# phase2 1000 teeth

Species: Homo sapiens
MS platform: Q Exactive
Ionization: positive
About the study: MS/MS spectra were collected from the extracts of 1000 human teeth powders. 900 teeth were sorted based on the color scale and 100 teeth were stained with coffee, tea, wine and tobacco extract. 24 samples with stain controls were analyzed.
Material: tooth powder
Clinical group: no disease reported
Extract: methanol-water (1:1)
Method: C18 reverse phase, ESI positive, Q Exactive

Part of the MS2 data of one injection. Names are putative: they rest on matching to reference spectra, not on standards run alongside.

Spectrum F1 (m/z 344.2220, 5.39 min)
84.0809 13 C5H10N+ tetrahydropyridinium (piperidine type)
86.0965 62 C5H12N+ from *N1CCCCC1
98.0964 8 C6H12N+
112.0756 16 C6H10NO+ from *C(=O)N1CCCCC1
135.0440 81 C8H7O2+
222.1851 9 C14H24NO+ from *C=CCCCCCCC(=O)N1CCCCC1
344.2222 100 precursor
Best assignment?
C21H29NO3, seen as [M+H]+. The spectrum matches Piperolein B, O=C(CCCCCCC=Cc1ccc2c(c1)OCO2)N1CCCCC1 (MSI level 2).

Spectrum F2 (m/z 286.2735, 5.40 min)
95.0855 29 C7H11+
109.1012 100 C8H13+
123.1168 80 C9H15+
127.1116 33 C8H15O+
137.1325 45 C10H17+
149.1325 29 C11H17+
163.1481 28
191.1793 32 C14H23+ loss of C3H13NO2
233.2267 36 C17H29+ loss of 2 H2O + NH3
269.2472 90 C17H33O2+ loss of NH3
Identity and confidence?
Likely formula C17H32O2 ([M+NH4]+, ion C17H36NO2+). (p = 0.95)

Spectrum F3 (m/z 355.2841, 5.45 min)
81.0700 13 C6H9+
83.0857 8 C6H11+
95.0855 10 C7H11+
97.1013 7 C7H13+
109.1013 8 C8H13+
123.1170 6 C9H15+
141.1275 9 C9H17O+
245.2267 5 C18H29+
299.2576 5 C18H35O3+ loss of C3H4O
355.2823 100 precursor
Annotation?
Composition C21H39O4+; not identified further. (p = 1.00)

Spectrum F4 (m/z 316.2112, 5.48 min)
127.0753 100 C7H11O2+
155.1066 12 C9H15O2+
288.2314 6
Annotation?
Likely formula C16H26O5 ([M+NH4]+, ion C16H30NO5+). (p = 0.78)

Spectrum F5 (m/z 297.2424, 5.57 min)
81.0700 35 C6H9+
83.0856 20 C6H11+
95.0855 39 C7H11+
109.1011 27 C8H13+
121.1011 23 C9H13+
135.1167 26 C10H15+
153.1273 40 C10H17O+
183.1379 100 C11H19O2+
251.2367 25 C17H31O+ loss of CH2O2
279.2314 50 C18H31O2+ loss of H2O
Best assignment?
Composition C18H33O3+; not identified further. (p = 1.00)

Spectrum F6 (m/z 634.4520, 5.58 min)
85.1012 19 C6H13+ from *CCCCCC
87.0441 17 C4H7O2+
89.0597 100 C4H9O2+ from *CCOCCO
121.0647 27 C8H9O+
133.0859 70 C6H13O3+ from *CCOCCOCCO
165.0914 15 C10H13O2+
177.1122 16 C8H17O4+ from *CCOCCOCCOCCO
247.2056 26 C17H27O+ from *CCOc1ccc(CCCCCCCCC)cc1
291.2315 39 C19H31O2+ from *CCOCCOc1ccc(CCCCCCCCC)cc1
617.4247 15 C33H61O10+ loss of NH3
What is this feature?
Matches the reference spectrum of Nonoxynol-9. Formula C33H60O10, ion [M+NH4]+, structure CCCCCCCCCc1ccc(OCCOCCOCCOCCOCCOCCOCCOCCOCCO)cc1.

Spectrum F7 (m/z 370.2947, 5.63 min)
85.1012 23 C6H13+
89.0597 28
93.0698 6 C7H9+
119.0855 6 C9H11+
121.0647 62 C8H9O+
133.0859 17
135.0440 6 C8H7O2+
139.0753 8 C8H11O2+
165.0910 54 C10H13O2+
227.1278 100 C12H19O4+
What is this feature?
Likely formula C21H36O4 ([M+NH4]+, ion C21H40NO4+). Class: Phenol ethers. (p = 0.99).
Candidates for C21H36O4 [M+NH4]+, with the chance of each: CCCCCCC(C)(C)c1ccc(OCCOCCOCCO)cc1, p=0.29 | not listed, p=0.71

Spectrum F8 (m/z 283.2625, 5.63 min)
81.0700 84 C6H9+
83.0856 100 C6H11+
85.1012 61 C6H13+
95.0854 90 C7H11+
97.1011 96 C7H13+
107.0854 58 C8H11+
121.1011 81 C9H13+
135.1167 93 C10H15+
149.1324 78 C11H17+
247.2418 88 C18H31+ loss of 2 H2O
What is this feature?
Composition C18H35O2+; not identified further. (p = 1.00)

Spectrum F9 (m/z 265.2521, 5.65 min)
81.0700 34 C6H9+
83.0856 32 C6H11+
95.0855 37 C7H11+
97.1012 30 C7H13+
109.1012 27 C8H13+
121.1012 26 C9H13+
135.1167 28 C10H15+
159.0805 33
247.2418 49 C18H31+ loss of H2O
265.2523 100 precursor
What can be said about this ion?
Composition C18H33O+; not identified further. (p = 1.00)

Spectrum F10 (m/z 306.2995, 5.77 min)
85.1013 100 C6H13+
89.0597 33
99.1167 12 C7H15+
107.0702 69 C4H11O3+
113.0596 26
113.1324 8 C8H17+
127.1476 4 C9H19+
289.2734 22 C17H37O3+ loss of NH3
Which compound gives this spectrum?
Likely formula C17H36O3 ([M+NH4]+, ion C17H40NO3+). (p = 0.92).
Candidates for C17H36O3 [M+NH4]+, with the chance of each: 2-(2-tridecoxyethoxy)ethanol, CCCCCCCCCCCCCOCCOCCO, p=0.16 | 2-[2-(11-methyldodecoxy)ethoxy]ethanol, CC(C)CCCCCCCCCCOCCOCCO, p=0.08 | CCC(C)CCCCCCCCCOCCOCCO (in silico), p=0.03 | not listed, p=0.73

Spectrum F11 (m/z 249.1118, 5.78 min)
107.0857 4 C8H11+
133.0647 100 C9H9O+
137.0597 4 C8H9O2+
151.0759 14 C9H11O2+ loss of C5H6O2
193.1224 40 C12H17O2+ loss of C2O2
249.1127 10 precursor
What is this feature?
Likely formula C14H16O4 ([M+H]+, ion C14H17O4+). (p = 0.72)

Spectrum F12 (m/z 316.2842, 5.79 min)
81.0700 29 C6H9+
83.0856 25 C6H11+
95.0855 19 C7H11+
97.1012 28 C7H13+
111.1168 18 C8H15+
123.1168 20 C9H15+
141.1273 37 C9H17O+
245.2263 27 C18H29+ loss of H9NO3
263.2367 29 C18H31O+ loss of 2 H2O + NH3
299.2576 100 C18H35O3+ loss of NH3
What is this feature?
Likely formula C18H34O3 ([M+NH4]+, ion C18H38NO3+). Class: Fatty Acyls. (p = 0.97).
Candidates for C18H34O3 [M+NH4]+, with the chance of each: FA 18:1+1O, CCCCCCCCC1OC1CCCCCCCC(=O)O, p=0.29 | 10-Oxooctadecanoic acid, CCCCCCCCC(=O)CCCCCCCCC(=O)O, p=0.25 | 9-Oxooctadecanoic acid, CCCCCCCCCC(=O)CCCCCCCC(=O)O, p=0.04 | not listed, p=0.42
